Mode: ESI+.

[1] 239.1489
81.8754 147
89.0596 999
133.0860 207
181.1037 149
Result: C10H23O6+; most likely C10H22O6 as [M+H]+. No structure assigned.
Possible structures for C10H22O6 [M+H]+ (probability): 0.49 pentaethylene glycol, OCCOCCOCCOCCOCCO; 0.51 none of these

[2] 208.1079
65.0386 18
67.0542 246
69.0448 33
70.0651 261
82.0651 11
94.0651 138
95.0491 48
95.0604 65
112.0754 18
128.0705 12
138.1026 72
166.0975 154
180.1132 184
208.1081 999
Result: The ion is C10H14N3O2+.

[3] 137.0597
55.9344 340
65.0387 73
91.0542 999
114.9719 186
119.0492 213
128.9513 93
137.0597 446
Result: The ion is C8H9O2+. Possibly formed in the source.

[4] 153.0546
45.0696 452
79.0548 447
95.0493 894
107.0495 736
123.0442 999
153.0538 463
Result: The ion is C8H9O3+.

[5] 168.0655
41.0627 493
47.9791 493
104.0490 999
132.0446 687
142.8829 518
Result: C8H10NO3+; most likely C8H9NO3 as [M+H]+. No structure assigned.
Possible structures for C8H9NO3 [M+H]+ (probability): 0.09 6,7-dihydroxy-4,5,6,7-tetrahydroindole-4-one, O=C1CC(O)C(O)c2[nH]ccc21; 0.07 Cc1cccc(C(=O)O)c1NO (in silico); 0.03 O=C1C=CC(=NO)C=C1CCO (in silico); 0.81 none of these

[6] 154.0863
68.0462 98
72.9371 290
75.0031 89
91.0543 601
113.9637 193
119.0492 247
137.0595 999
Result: The ion is C8H12NO2+.

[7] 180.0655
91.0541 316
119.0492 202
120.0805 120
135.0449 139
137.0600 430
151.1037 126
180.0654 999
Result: The ion is C9H10NO3+.
Possible structures (probability): 0.14 4-(2-isocyanatoethyl)benzene-1,2-diol, O=C=NCCc1ccc(O)c(O)c1 as [M+H]+; 0.06 O=C1NCCc2cc(O)c(O)cc21 as [M+H]+; 0.06 2-(3,4-dihydroxyphenyl)ethylcarbamic acid, O=C(O)NCCc1ccc(O)c(O)c1 as [M+H-H2O]+; 0.74 none of these

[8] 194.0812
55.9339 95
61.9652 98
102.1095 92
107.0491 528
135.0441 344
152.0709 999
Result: The ion is C10H12NO3+.
